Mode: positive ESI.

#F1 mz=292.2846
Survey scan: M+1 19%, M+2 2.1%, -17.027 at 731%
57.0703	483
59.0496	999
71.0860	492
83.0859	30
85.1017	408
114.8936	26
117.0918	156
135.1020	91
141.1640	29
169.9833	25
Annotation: Likely formula C16H34O3 ([M+NH4]+, ion C16H38NO3+). Retention 3.8 min. CE 35.
Annotated peaks: 135.1020 C6H15O3+; 117.0918 C6H13O2+; 85.1017 C6H13+; 71.0860 C5H11+; 59.0496 C3H7O+; 57.0703 C4H9+

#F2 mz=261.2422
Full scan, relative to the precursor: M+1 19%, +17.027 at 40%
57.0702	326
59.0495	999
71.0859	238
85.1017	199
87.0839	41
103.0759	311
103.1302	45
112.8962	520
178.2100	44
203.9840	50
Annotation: Likely formula C15H32O3 ([M+H]+, ion C15H33O3+). Retention 3.6 min. CE 35.
Annotated peaks: 103.0759 C5H11O2+; 85.1017 C6H13+; 71.0859 C5H11+; 59.0495 C3H7O+; 57.0702 C4H9+
Chance of each structure for C15H32O3 [M+H]+: 1-[2-(2-methoxyethoxy)ethoxy]decane, CCCCCCCCCCOCCOCCOC, p=0.45; not listed, p=0.55

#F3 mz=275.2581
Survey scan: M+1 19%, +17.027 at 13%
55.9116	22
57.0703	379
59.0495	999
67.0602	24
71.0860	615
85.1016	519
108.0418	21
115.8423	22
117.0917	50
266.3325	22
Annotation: Likely formula C16H34O3 ([M+H]+, ion C16H35O3+). Retention 3.6 min. CE 35.
Annotated peaks: 117.0917 C6H13O2+; 85.1016 C6H13+; 71.0860 C5H11+; 59.0495 C3H7O+; 57.0703 C4H9+
Chance of each structure for C16H34O3 [M+H]+: 1-(1-decoxypropan-2-yloxy)propan-2-ol, CCCCCCCCCCOCC(C)OCC(C)O, p=0.11; CC(C)CCCC(C)CCOCC(C)OCC(C)O (in silico), p=0.08; not listed, p=0.81

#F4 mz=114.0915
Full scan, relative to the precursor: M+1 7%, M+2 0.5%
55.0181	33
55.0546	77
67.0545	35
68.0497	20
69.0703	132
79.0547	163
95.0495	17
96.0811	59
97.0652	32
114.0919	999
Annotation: Composition C6H12NO+; not identified further. Retention 3.7 min. CE 35.
Annotated peaks: 114.0919 precursor; 97.0652 C6H9O+ (NH3 lost); 96.0811 C6H10N+ (H2O lost); 79.0547 C6H7+ (H2O + NH3 lost); 69.0703 C5H9+ (CH3NO lost); 68.0497 C4H6N+ (C2H6O lost); 67.0545 C5H7+ (CH5NO lost); 55.0546 C4H7+ (C2H5NO lost); 55.0181 C3H3O+ (C3H9N lost)

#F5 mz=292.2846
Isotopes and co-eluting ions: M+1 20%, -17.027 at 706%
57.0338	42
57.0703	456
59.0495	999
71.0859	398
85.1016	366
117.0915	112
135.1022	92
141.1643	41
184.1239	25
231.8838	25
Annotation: Likely formula C16H34O3 ([M+NH4]+, ion C16H38NO3+). Retention 3.7 min. CE 35.
Annotated peaks: 141.1643 C10H21+; 135.1022 C6H15O3+; 117.0915 C6H13O2+; 85.1016 C6H13+; 71.0859 C5H11+; 59.0495 C3H7O+; 57.0703 C4H9+; 57.0338 C3H5O+

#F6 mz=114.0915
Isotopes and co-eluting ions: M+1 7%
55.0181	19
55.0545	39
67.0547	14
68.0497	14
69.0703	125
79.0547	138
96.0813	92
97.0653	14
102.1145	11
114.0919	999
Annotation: Composition C6H12NO+; not identified further. Retention 3.7 min. CE 35.
Annotated peaks: 114.0919 precursor; 97.0653 C6H9O+ (NH3 lost); 96.0813 C6H10N+ (H2O lost); 79.0547 C6H7+ (H2O + NH3 lost); 69.0703 C5H9+ (CH3NO lost); 68.0497 C4H6N+ (C2H6O lost); 67.0547 C5H7+ (CH5NO lost); 55.0545 C4H7+ (C2H5NO lost); 55.0181 C3H3O+ (C3H9N lost)

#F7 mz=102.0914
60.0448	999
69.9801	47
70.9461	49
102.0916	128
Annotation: Composition C5H12NO+; not identified further. May be an in-source fragment. Retention 3.6 min. CE 35.
Annotated peaks: 102.0916 precursor; 60.0448 C2H6NO+ (C3H6 lost)

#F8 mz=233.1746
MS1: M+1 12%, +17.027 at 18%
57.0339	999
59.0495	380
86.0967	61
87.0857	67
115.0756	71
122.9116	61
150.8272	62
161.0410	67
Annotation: Composition C12H25O4+; not identified further. Retention 3.7 min. CE 35.
Annotated peaks: 115.0756 C6H11O2+; 59.0495 C3H7O+; 57.0339 C3H5O+
Chance of each structure: C=CCOCC(C)OCC(C)OCC(C)O as [M+H]+, p=0.05; Tetrapropylene glycol, CC(O)COC(C)COC(C)COC(C)CO as [M+H-H2O]+, p=0.05; not listed, p=0.90

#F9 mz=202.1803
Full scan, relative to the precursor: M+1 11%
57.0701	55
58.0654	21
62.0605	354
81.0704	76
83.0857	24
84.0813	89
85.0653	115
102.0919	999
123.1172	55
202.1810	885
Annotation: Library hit: 4-Hydroxy-1-(2-hydroxyethyl)-2,2,6,6-tetramethylpiperidine; C11H23NO2; [M+H]+; CC1(C)CC(O)CC(C)(C)N1CCO. Retention 3.8 min. CE 35.
Annotated peaks: 202.1810 precursor; 123.1172 C9H15+ (C2H9NO2 lost); 102.0919 C5H12NO+; 85.0653 C5H9O+; 84.0813 C5H10N+ tetrahydropyridinium (piperidine type); 83.0857 C6H11+; 81.0704 C6H9+; 62.0605 C2H8NO+; 58.0654 C3H8N+; 57.0701 C4H9+

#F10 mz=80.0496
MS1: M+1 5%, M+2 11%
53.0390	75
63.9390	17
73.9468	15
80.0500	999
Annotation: Composition C5H6N+; not identified further. Retention 3.6 min. CE 35.
Annotated peaks: 80.0500 precursor; 53.0390 C4H5+ (HCN lost)

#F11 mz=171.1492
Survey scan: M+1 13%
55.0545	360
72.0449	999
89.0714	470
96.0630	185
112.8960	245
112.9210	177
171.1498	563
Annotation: Likely formula C9H18N2O ([M+H]+, ion C9H19N2O+). Retention 3.8 min. CE 35.
Annotated peaks: 171.1498 precursor; 89.0714 C3H9N2O+ (C6H10 lost); 72.0449 C3H6NO+ (C6H13N lost); 55.0545 C4H7+
Chance of each structure for C9H18N2O [M+H]+: 3-Cyclohexyl-1,1-dimethylurea, CN(C)C(=O)NC1CCCCC1, p=0.19; not listed, p=0.81

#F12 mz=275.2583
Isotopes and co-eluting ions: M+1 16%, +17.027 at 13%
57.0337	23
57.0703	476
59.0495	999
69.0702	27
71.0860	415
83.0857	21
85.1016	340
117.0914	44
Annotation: Likely formula C16H34O3 ([M+H]+, ion C16H35O3+). Retention 3.7 min. CE 35.
Annotated peaks: 117.0914 C6H13O2+; 85.1016 C6H13+; 71.0860 C5H11+; 59.0495 C3H7O+; 57.0703 C4H9+
Chance of each structure for C16H34O3 [M+H]+: 1-(1-decoxypropan-2-yloxy)propan-2-ol, CCCCCCCCCCOCC(C)OCC(C)O, p=0.11; CC(C)CCCC(C)CCOCC(C)OCC(C)O (in silico), p=0.08; not listed, p=0.81

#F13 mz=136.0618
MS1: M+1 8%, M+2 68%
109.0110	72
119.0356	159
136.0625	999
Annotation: Composition C5H6N5+; not identified further. Retention 3.7 min. CE 35.
Annotated peaks: 136.0625 precursor; 119.0356 C5H3N4+ (NH3 lost)

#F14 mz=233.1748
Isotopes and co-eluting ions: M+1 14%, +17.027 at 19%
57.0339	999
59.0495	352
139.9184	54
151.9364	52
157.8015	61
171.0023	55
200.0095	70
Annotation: Composition C12H25O4+; not identified further. Retention 3.7 min. CE 35.
Annotated peaks: 59.0495 C3H7O+; 57.0339 C3H5O+
Chance of each structure: Tetrapropylene glycol, CC(O)COC(C)COC(C)COC(C)CO as [M+H-H2O]+, p=0.07; CC=COCC(C)OCC(C)OCC(C)O as [M+H]+, p=0.06; CC=COC(C)COCC(C)OCC(C)O as [M+H]+ (in silico), p=0.05; 3-[3-(3-prop-2-enoxypropoxy)propoxy]propan-1-ol, C=CCOCCCOCCCOCCCO as [M+H]+, p=0.05; not listed, p=0.77

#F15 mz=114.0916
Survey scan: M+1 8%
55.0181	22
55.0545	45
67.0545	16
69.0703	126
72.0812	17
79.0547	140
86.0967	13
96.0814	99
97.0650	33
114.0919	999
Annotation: Composition C6H12NO+; not identified further. Retention 3.8 min. CE 35.
Annotated peaks: 114.0919 precursor; 97.0650 C6H9O+ (NH3 lost); 96.0814 C6H10N+ (H2O lost); 86.0967 C5H12N+ (CO lost); 79.0547 C6H7+ (H2O + NH3 lost); 72.0812 C4H10N+ (C2H2O lost); 69.0703 C5H9+ (CH3NO lost); 67.0545 C5H7+ (CH5NO lost); 55.0545 C4H7+ (C2H5NO lost); 55.0181 C3H3O+ (C3H9N lost)

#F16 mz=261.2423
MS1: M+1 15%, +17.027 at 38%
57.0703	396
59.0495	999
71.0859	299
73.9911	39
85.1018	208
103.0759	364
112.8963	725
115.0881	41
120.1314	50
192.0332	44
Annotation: Likely formula C15H32O3 ([M+H]+, ion C15H33O3+). Class: Organooxygen compounds. Retention 3.7 min. CE 35.
Annotated peaks: 103.0759 C5H11O2+; 85.1018 C6H13+; 71.0859 C5H11+; 59.0495 C3H7O+; 57.0703 C4H9+
Chance of each structure for C15H32O3 [M+H]+: 1-[2-(2-methoxyethoxy)ethoxy]decane, CCCCCCCCCCOCCOCCOC, p=0.45; not listed, p=0.55

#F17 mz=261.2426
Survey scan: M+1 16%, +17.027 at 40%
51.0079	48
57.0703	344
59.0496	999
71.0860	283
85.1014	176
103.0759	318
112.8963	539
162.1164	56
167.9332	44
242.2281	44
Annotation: Likely formula C15H32O3 ([M+H]+, ion C15H33O3+). Class: Organooxygen compounds. Retention 3.8 min. CE 35.
Annotated peaks: 103.0759 C5H11O2+; 85.1014 C6H13+; 71.0860 C5H11+; 59.0496 C3H7O+; 57.0703 C4H9+; 51.0079 H3O3+
Chance of each structure for C15H32O3 [M+H]+: 1-[2-(2-methoxyethoxy)ethoxy]decane, CCCCCCCCCCOCCOCCOC, p=0.45; not listed, p=0.55

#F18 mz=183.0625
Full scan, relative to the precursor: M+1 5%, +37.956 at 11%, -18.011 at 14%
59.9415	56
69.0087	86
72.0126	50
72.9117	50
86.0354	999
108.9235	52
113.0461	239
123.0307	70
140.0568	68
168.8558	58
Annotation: Likely formula C5H6N6O2 ([M+H]+, ion C5H7N6O2+). Retention 3.8 min. CE 35.
Annotated peaks: 123.0307 C4H3N4O+ (CH4N2O lost); 69.0087 C2HN2O+

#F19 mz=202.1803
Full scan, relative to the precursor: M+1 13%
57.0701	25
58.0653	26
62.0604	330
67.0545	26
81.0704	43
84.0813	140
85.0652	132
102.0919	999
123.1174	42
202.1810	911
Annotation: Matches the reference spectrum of 4-Hydroxy-1-(2-hydroxyethyl)-2,2,6,6-tetramethylpiperidine. Formula C11H23NO2, ion [M+H]+, structure CC1(C)CC(O)CC(C)(C)N1CCO. Retention 3.7 min. CE 35.
Annotated peaks: 202.1810 precursor; 123.1174 C9H15+ (C2H9NO2 lost); 102.0919 C5H12NO+; 85.0652 C5H9O+; 84.0813 C5H10N+ tetrahydropyridinium (piperidine type); 81.0704 C6H9+; 67.0545 C5H7+; 62.0604 C2H8NO+; 58.0653 C3H8N+; 57.0701 C4H9+

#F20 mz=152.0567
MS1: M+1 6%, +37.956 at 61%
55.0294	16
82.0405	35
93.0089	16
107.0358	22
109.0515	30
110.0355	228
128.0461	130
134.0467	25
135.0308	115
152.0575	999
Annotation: C5H5N5O, seen as [M+H]+. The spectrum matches guanine, Nc1nc2nc[nH]c2c(=O)[nH]1 (MSI level 2). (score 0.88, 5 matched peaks). Retention 3.8 min. CE 35.
Annotated peaks: 152.0575 precursor; 135.0308 C5H3N4O+ (NH3 lost); 134.0467 C5H4N5+ (H2O lost); 110.0355 C4H4N3O+ (CH2N2 lost); 109.0515 C4H5N4+ (HNCO lost)

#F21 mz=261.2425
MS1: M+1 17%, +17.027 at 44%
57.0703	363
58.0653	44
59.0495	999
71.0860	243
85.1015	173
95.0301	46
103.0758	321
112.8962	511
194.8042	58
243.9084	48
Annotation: Likely formula C15H32O3 ([M+H]+, ion C15H33O3+). Class: Organooxygen compounds. Retention 3.7 min. CE 35.
Annotated peaks: 103.0758 C5H11O2+; 85.1015 C6H13+; 71.0860 C5H11+; 59.0495 C3H7O+; 57.0703 C4H9+
Chance of each structure for C15H32O3 [M+H]+: 1-[2-(2-methoxyethoxy)ethoxy]decane, CCCCCCCCCCOCCOCCOC, p=0.45; not listed, p=0.55

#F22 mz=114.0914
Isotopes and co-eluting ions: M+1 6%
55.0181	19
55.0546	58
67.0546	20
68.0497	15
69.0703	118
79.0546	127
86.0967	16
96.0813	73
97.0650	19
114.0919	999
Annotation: Composition C6H12NO+; not identified further. Retention 3.6 min. CE 35.
Annotated peaks: 114.0919 precursor; 97.0650 C6H9O+ (NH3 lost); 96.0813 C6H10N+ (H2O lost); 86.0967 C5H12N+ (CO lost); 79.0546 C6H7+ (H2O + NH3 lost); 69.0703 C5H9+ (CH3NO lost); 68.0497 C4H6N+ (C2H6O lost); 67.0546 C5H7+ (CH5NO lost); 55.0546 C4H7+ (C2H5NO lost); 55.0181 C3H3O+ (C3H9N lost)

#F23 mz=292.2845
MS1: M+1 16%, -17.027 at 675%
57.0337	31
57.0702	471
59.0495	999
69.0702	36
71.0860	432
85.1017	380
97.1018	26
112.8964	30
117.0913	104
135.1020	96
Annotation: Likely formula C16H34O3 ([M+NH4]+, ion C16H38NO3+). Retention 3.6 min. CE 35.
Annotated peaks: 135.1020 C6H15O3+; 117.0913 C6H13O2+; 85.1017 C6H13+; 71.0860 C5H11+; 59.0495 C3H7O+; 57.0702 C4H9+

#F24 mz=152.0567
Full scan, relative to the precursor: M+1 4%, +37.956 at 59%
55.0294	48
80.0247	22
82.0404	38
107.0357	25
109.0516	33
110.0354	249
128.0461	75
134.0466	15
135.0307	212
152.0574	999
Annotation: guanine, C5H5N5O, [M+H]+, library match (level 2). SMILES c12[nH]cnc1nc(N)[nH]c2=O. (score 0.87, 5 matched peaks). Retention 3.7 min. CE 35.
Annotated peaks: 152.0574 precursor; 135.0307 C5H3N4O+ (NH3 lost); 134.0466 C5H4N5+ (H2O lost); 110.0354 C4H4N3O+ (CH2N2 lost); 109.0516 C4H5N4+ (HNCO lost)

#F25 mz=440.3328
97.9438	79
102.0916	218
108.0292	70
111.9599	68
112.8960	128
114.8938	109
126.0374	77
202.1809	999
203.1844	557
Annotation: Unknown. Retention 3.6 min. CE 35.

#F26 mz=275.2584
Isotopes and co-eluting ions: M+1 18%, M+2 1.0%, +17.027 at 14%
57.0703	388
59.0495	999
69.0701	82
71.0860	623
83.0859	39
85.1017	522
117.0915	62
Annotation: Likely formula C16H34O3 ([M+H]+, ion C16H35O3+). Retention 3.8 min. CE 35.
Annotated peaks: 117.0915 C6H13O2+; 85.1017 C6H13+; 71.0860 C5H11+; 69.0701 C5H9+; 59.0495 C3H7O+; 57.0703 C4H9+
Chance of each structure for C16H34O3 [M+H]+: 1-(1-decoxypropan-2-yloxy)propan-2-ol, CCCCCCCCCCOCC(C)OCC(C)O, p=0.11; CC(C)CCCC(C)CCOCC(C)OCC(C)O (in silico), p=0.08; not listed, p=0.81

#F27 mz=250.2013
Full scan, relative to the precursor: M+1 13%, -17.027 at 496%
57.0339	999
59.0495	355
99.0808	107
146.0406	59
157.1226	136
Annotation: Ion formula probably C12H28NO4+. Retention 3.7 min. CE 35.
Annotated peaks: 157.1226 C9H17O2+ (C3H11NO2 lost); 99.0808 C6H11O+; 59.0495 C3H7O+; 57.0339 C3H5O+

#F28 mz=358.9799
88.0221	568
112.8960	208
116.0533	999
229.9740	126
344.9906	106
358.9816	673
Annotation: Unassigned. Retention 3.6 min. CE 35.

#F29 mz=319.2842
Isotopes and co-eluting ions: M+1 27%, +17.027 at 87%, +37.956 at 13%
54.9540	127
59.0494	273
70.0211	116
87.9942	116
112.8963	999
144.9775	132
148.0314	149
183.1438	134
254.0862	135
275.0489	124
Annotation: Not annotated. Retention 3.5 min. CE 35.

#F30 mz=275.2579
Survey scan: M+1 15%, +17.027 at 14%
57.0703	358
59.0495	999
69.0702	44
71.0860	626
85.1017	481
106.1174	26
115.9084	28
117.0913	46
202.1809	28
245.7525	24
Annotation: Likely formula C16H34O3 ([M+H]+, ion C16H35O3+). Retention 3.6 min. CE 35.
Annotated peaks: 117.0913 C6H13O2+; 85.1017 C6H13+; 71.0860 C5H11+; 69.0702 C5H9+; 59.0495 C3H7O+; 57.0703 C4H9+
Chance of each structure for C16H34O3 [M+H]+: 1-(1-decoxypropan-2-yloxy)propan-2-ol, CCCCCCCCCCOCC(C)OCC(C)O, p=0.11; CC(C)CCCC(C)CCOCC(C)OCC(C)O (in silico), p=0.08; not listed, p=0.81

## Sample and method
Source: Vibrio cholerae
MS platform: Thermo Fusion Orbitrap
Strain: N16961 background
Method: hilic pos
Material: bacterial cells
Sample: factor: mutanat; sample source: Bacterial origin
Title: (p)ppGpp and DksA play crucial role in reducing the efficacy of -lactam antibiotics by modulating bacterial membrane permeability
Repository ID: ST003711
